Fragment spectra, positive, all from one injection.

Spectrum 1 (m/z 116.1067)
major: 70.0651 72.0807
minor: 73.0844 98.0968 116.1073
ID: The ion is C6H14NO+. Confidence 1.00. RT 8.7 min. Energy setting: 50.
Peak formulas, by exact mass: 70.0651: C4H8N+ (C2H6O lost); 72.0807: C4H10N+ (C2H4O lost); 98.0968: C6H12N+ (H2O lost); 116.1073: C6H14NO+ (precursor)

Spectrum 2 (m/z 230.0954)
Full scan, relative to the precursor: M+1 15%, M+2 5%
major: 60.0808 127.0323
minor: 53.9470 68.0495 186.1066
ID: The ion is C9H16N3O2S+. Class: Carboxylic acids and derivatives. Confidence 1.00. RT 8.7 min. Energy setting: 50.
Peak formulas, by exact mass: 60.0808: C3H10N+; 68.0495: C4H6N+; 127.0323: C5H7N2S+; 186.1066: C8H16N3S+ (CO2 lost)

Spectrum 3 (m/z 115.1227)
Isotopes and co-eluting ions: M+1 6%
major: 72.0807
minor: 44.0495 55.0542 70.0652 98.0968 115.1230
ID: Ion C6H15N2+, likely [M+H]+ of C6H14N2; structure open. Confidence 0.74. RT 8.8 min. Energy setting: 50.
Peak formulas, by exact mass: 44.0495: C2H6N+ (C4H9N lost); 55.0542: C4H7+ (C2H8N2 lost); 70.0652: C4H8N+ (C2H7N lost); 72.0807: C4H10N+ (C2H5N lost); 98.0968: C6H12N+ (NH3 lost); 115.1230: C6H15N2+ (precursor)
Chance of each structure for C6H14N2 [M+H]+: 2,4,5-trimethylimidazolidine, CC1NC(C)C(C)N1, p=0.05; 2-methyl-1,3-diazepane, CC1NCCCCN1, p=0.04; N'-ethenylbutane-1,4-diamine, C=CNCCCCN, p=0.04; 2-(aziridin-1-yl)-2-methylpropan-1-amine, CC(C)(CN)N1CC1, p=0.03; none of these, p=0.84

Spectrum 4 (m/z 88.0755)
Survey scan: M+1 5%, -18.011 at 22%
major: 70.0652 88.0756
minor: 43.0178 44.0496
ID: Ion C4H10NO+, likely [M+H]+ of C4H9NO; structure open. Confidence 0.92. RT 8.8 min. Energy setting: 50.
Peak formulas, by exact mass: 43.0178: C2H3O+ (C2H7N lost); 44.0496: C2H6N+ (C2H4O lost); 70.0652: C4H8N+ (H2O lost); 88.0756: C4H10NO+ (precursor)
Chance of each structure for C4H9NO [M+H]+: Dimethylacetamide, CC(=O)N(C)C, p=0.09; 3-aminobutan-2-one, CC(=O)C(C)N, p=0.05; none of these, p=0.86

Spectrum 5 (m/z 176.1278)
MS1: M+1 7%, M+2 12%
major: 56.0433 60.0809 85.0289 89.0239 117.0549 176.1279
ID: Ion C8H18NO3+, likely [M+H]+ of C8H17NO3; structure open. Confidence 0.90. RT 8.8 min. Energy setting: 50.
Peak formulas, by exact mass: 60.0809: C3H10N+; 85.0289: C4H5O2+ (C4H13NO lost); 89.0239: C3H5O3+ (C5H13N lost); 117.0549: C5H9O3+ (C3H9N lost); 176.1279: C8H18NO3+ (precursor)

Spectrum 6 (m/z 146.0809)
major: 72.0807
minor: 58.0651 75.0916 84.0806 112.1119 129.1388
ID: Ion C6H12NO3+, likely [M+H]+ of C6H11NO3; structure open. Class: Carboxylic acids and derivatives. Confidence 0.97. RT 8.8 min. Energy setting: 50.
Peak formulas, by exact mass: 58.0651: C3H8N+ (C3H4O3 lost); 72.0807: C4H10N+ (C2H2O3 lost); 84.0806: C5H10N+ (CH2O3 lost)

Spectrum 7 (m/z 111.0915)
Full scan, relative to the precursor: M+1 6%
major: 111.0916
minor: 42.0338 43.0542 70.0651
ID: The ion is C6H11N2+. Confidence 0.99. RT 8.8 min. Energy setting: 50.
Peak formulas, by exact mass: 42.0338: C2H4N+ (C4H7N lost); 43.0542: C3H7+ (C3H4N2 lost); 70.0651: C4H8N+ (C2H3N lost); 111.0916: C6H11N2+ (precursor)

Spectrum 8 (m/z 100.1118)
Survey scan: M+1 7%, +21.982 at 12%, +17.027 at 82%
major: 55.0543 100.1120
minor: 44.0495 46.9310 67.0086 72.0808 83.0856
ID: The ion is C6H14N+. Class: Organonitrogen compounds. Confidence 1.00. RT 8.8 min. Energy setting: 50.
Peak formulas, by exact mass: 44.0495: C2H6N+ (C4H8 lost); 55.0543: C4H7+ (C2H7N lost); 72.0808: C4H10N+ (C2H4 lost); 83.0856: C6H11+ (NH3 lost); 100.1120: C6H14N+ (precursor)

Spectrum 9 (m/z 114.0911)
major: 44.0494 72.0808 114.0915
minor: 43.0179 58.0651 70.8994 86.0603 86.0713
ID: The ion is C6H12NO+. Confidence 0.97. RT 8.8 min. Energy setting: 50.
Peak formulas, by exact mass: 43.0179: C2H3O+ (C4H9N lost); 44.0494: C2H6N+ (C4H6O lost); 58.0651: C3H8N+ (C3H4O lost); 72.0808: C4H10N+ (C2H2O lost); 86.0603: C4H8NO+ (C2H4 lost); 114.0915: C6H12NO+ (precursor)

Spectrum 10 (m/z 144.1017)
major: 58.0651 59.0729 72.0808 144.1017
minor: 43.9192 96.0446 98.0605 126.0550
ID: The ion is C7H14NO2+. Confidence 1.00. RT 8.8 min. Energy setting: 50.
Peak formulas, by exact mass: 58.0651: C3H8N+ (C4H6O2 lost); 72.0808: C4H10N+ (C3H4O2 lost); 96.0446: C5H6NO+ (C2H8O lost); 98.0605: C5H8NO+ (C2H6O lost); 144.1017: C7H14NO2+ (precursor)
Chance of each structure for C7H14NO2 [M]+: trimethyl-(2-oxooxolan-3-yl)azanium, C[N+](C)(C)C1CCOC1=O, p=0.15; trimethyl(prop-2-enoyloxymethyl)azanium, C=CC(=O)OC[N+](C)(C)C, p=0.04; (2-ethenoxy-2-oxoethyl)-trimethylazanium, C=COC(=O)C[N+](C)(C)C, p=0.04; none of these, p=0.77

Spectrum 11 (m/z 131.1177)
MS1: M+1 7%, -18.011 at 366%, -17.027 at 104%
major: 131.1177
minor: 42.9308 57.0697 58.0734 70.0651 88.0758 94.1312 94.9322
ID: The ion is C6H15N2O+. Confidence 1.00. RT 8.8 min. Energy setting: 50.
Peak formulas, by exact mass: 57.0697: C4H9+ (C2H6N2O lost); 70.0651: C4H8N+ (C2H7NO lost); 88.0758: C4H10NO+ (C2H5N lost); 131.1177: C6H15N2O+ (precursor)

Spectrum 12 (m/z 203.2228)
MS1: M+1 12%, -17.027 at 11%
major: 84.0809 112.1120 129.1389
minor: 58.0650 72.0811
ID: C10H26N4, seen as [M+H]+. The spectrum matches Spermine, C(N)CCNCCCCNCCCN (MSI level 2). Compound class: Organonitrogen compounds. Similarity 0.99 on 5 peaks. RT 8.8 min. Energy setting: 50.
Peak formulas, by exact mass: 58.0650: C3H8N+; 72.0811: C4H10N+; 84.0809: C5H10N+; 129.1389: C7H17N2+ from *CCCCNCCCN

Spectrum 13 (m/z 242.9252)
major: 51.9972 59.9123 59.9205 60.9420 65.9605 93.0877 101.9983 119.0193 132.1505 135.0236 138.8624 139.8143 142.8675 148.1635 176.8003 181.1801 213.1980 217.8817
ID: No annotation. RT 8.8 min. Energy setting: 50.

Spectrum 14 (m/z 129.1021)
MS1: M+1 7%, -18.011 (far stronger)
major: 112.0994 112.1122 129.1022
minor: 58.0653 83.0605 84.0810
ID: The ion is C6H13N2O+. Confidence 1.00. RT 8.8 min. Energy setting: 50.
Peak formulas, by exact mass: 58.0653: C3H8N+ (C3H5NO lost); 83.0605: C4H7N2+ (C2H6O lost); 84.0810: C5H10N+ (CH3NO lost); 129.1022: C6H13N2O+ (precursor)
Chance of each structure for C6H12N2O [M+H]+: 1-oxido-4-aza-1-azoniabicyclo[2.2.2]octane, [O-][N+]12CCN(CC1)CC2, p=0.22; 6-hydroxy-1,6-diazabicyclo[3.2.1]octane, ON1CN2CCCC1C2, p=0.04; none of these, p=0.74

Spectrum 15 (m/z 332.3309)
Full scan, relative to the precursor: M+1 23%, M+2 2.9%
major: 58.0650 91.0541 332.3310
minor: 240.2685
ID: The ion is C23H42N+. Class: Benzene and substituted derivatives. Confidence 1.00. RT 8.8 min. Energy setting: 50.
Peak formulas, by exact mass: 58.0650: C3H8N+; 91.0541: C7H7+; 240.2685: C16H34N+ (C7H8 lost); 332.3310: C23H42N+ (precursor)

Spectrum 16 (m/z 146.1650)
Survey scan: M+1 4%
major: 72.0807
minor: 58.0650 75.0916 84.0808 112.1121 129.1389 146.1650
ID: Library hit: spermidine; C7H19N3; [M+H]+; NCCCCNCCCN. Belongs to Organic nitrogen compounds > Organonitrogen compounds. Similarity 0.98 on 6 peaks. RT 8.8 min. Energy setting: 50.
Peak formulas, by exact mass: 58.0650: C3H8N+ (C4H12N2 lost); 72.0807: C4H10N+ from *CCCCN; 75.0916: C3H11N2+ (C4H9N lost); 129.1389: C7H17N2+ (NH3 lost); 146.1650: C7H20N3+ (precursor)

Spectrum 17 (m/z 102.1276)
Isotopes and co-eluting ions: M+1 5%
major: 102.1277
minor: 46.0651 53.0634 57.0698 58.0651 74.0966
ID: The ion is C6H16N+. Class: Organonitrogen compounds. Confidence 1.00. RT 8.8 min. Energy setting: 50.
Peak formulas, by exact mass: 46.0651: C2H8N+ (C4H8 lost); 57.0698: C4H9+ (C2H7N lost); 58.0651: C3H8N+ (C3H8 lost); 74.0966: C4H12N+ (C2H4 lost); 102.1277: C6H16N+ (precursor)

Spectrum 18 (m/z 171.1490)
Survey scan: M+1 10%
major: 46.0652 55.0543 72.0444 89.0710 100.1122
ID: [M+H]+ of C9H18N2O: 3-Cyclohexyl-1,1-dimethylurea, CN(C)C(=O)NC1CCCCC1. Class: Organic carbonic acids and derivatives. Confidence 0.91. RT 8.8 min. Energy setting: 50.
Peak formulas, by exact mass: 46.0652: C2H8N+; 55.0543: C4H7+; 72.0444: C3H6NO+ (C6H13N lost); 89.0710: C3H9N2O+ (C6H10 lost); 100.1122: C6H14N+ from *NC1CCCCC1
Chance of each structure for C9H18N2O [M+H]+: 3-Cyclohexyl-1,1-dimethylurea, CN(C)C(=O)NC1CCCCC1, p=0.91; none of these, p=0.09

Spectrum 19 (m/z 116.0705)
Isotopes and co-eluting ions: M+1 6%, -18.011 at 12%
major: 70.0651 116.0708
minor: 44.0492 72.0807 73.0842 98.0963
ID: [M+H]+ of C5H9NO2: Proline, O=C(O)C1CCCN1. Class: Carboxylic acids and derivatives. Confidence 0.95. RT 8.8 min. Energy setting: 50.
Peak formulas, by exact mass: 44.0492: C2H6N+ (C3H4O2 lost); 70.0651: C4H8N+ pyrrolinium (proline/pyrrolidine immonium); 72.0807: C4H10N+ (CO2 lost); 116.0708: C5H10NO2+ (precursor)
Chance of each structure for C5H9NO2 [M+H]+: Proline, O=C(O)C1CCCN1, p=0.95; none of these, p=0.05

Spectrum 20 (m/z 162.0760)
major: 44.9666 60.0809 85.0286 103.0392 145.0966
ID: The ion is C6H12NO4+. Confidence 1.00. RT 8.8 min. Energy setting: 50.
Peak formulas, by exact mass: 60.0809: C3H10N+; 85.0286: C4H5O2+ (C2H7NO2 lost); 103.0392: C4H7O3+ (C2H5NO lost)

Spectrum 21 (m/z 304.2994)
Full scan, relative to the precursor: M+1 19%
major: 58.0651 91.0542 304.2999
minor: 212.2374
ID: The ion is C21H38N+. Class: Benzene and substituted derivatives. Confidence 1.00. RT 8.8 min. Energy setting: 50.
Peak formulas, by exact mass: 58.0651: C3H8N+; 91.0542: C7H7+; 212.2374: C14H30N+ (C7H8 lost); 304.2999: C21H38N+ (precursor)

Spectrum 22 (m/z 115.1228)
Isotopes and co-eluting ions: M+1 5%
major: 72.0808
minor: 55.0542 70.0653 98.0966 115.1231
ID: Ion C6H15N2+, likely [M+H]+ of C6H14N2; structure open. Confidence 0.74. RT 8.8 min. Energy setting: 50.
Peak formulas, by exact mass: 55.0542: C4H7+ (C2H8N2 lost); 70.0653: C4H8N+ (C2H7N lost); 72.0808: C4H10N+ (C2H5N lost); 98.0966: C6H12N+ (NH3 lost); 115.1231: C6H15N2+ (precursor)
Chance of each structure for C6H14N2 [M+H]+: 2,4,5-trimethylimidazolidine, CC1NC(C)C(C)N1, p=0.05; 2-methyl-1,3-diazepane, CC1NCCCCN1, p=0.04; N'-ethenylbutane-1,4-diamine, C=CNCCCCN, p=0.04; 2-(aziridin-1-yl)-2-methylpropan-1-amine, CC(C)(CN)N1CC1, p=0.03; none of these, p=0.84

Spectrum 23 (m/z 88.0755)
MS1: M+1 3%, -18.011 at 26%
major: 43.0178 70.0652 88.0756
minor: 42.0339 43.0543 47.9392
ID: The ion is C4H10NO+. Confidence 1.00. RT 8.8 min. Energy setting: 50.
Peak formulas, by exact mass: 42.0339: C2H4N+ (C2H6O lost); 43.0178: C2H3O+ (C2H7N lost); 43.0543: C3H7+ (CH3NO lost); 70.0652: C4H8N+ (H2O lost); 88.0756: C4H10NO+ (precursor)

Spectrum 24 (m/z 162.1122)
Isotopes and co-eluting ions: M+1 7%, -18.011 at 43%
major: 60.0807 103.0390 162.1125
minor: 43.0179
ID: The ion is C7H16NO3+. Confidence 1.00. RT 8.8 min. Energy setting: 50.
Peak formulas, by exact mass: 43.0179: C2H3O+; 60.0807: C3H10N+; 103.0390: C4H7O3+ (C3H9N lost); 162.1125: C7H16NO3+ (precursor)

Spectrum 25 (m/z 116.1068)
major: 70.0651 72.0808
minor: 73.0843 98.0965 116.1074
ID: The ion is C6H14NO+. Confidence 1.00. RT 8.8 min. Energy setting: 50.
Peak formulas, by exact mass: 70.0651: C4H8N+ (C2H6O lost); 72.0808: C4H10N+ (C2H4O lost); 98.0965: C6H12N+ (H2O lost); 116.1074: C6H14NO+ (precursor)

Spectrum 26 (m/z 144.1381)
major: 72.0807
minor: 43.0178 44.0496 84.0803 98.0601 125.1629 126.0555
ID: The ion is C8H18NO+. Confidence 1.00. RT 8.8 min. Energy setting: 50.
Peak formulas, by exact mass: 43.0178: C2H3O+; 44.0496: C2H6N+; 72.0807: C4H10N+ (C4H8O lost); 84.0803: C5H10N+ (C3H8O lost)

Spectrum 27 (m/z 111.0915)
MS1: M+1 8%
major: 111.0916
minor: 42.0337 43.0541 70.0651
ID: The ion is C6H11N2+. Confidence 0.99. RT 8.8 min. Energy setting: 50.
Peak formulas, by exact mass: 42.0337: C2H4N+ (C4H7N lost); 43.0541: C3H7+ (C3H4N2 lost); 70.0651: C4H8N+ (C2H3N lost); 111.0916: C6H11N2+ (precursor)

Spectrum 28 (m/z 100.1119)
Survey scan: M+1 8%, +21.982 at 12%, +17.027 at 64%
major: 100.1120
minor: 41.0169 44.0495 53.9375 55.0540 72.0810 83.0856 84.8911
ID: The ion is C6H14N+. Confidence 1.00. RT 8.8 min. Energy setting: 50.
Peak formulas, by exact mass: 44.0495: C2H6N+ (C4H8 lost); 55.0540: C4H7+ (C2H7N lost); 72.0810: C4H10N+ (C2H4 lost); 83.0856: C6H11+ (NH3 lost); 100.1120: C6H14N+ (precursor)

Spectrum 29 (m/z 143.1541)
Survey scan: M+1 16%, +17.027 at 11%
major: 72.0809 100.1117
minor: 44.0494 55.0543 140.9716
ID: The ion is C8H19N2+. Confidence 1.00. RT 8.8 min. Energy setting: 50.
Peak formulas, by exact mass: 44.0494: C2H6N+ (C6H13N lost); 55.0543: C4H7+ (C4H12N2 lost); 72.0809: C4H10N+ (C4H9N lost); 100.1117: C6H14N+ (C2H5N lost)

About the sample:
Species: Homo sapiens (uninfected)
Acquired on: Thermo Orbitrap Exploris 240
This injection: dose: 41 µM; material: red blood cells; time: 8 h; health: uninfected; chromatography: HILIC; Atlantis Premier BEH Z-HILIC (100 x 2.1mm, 1.7um)
Data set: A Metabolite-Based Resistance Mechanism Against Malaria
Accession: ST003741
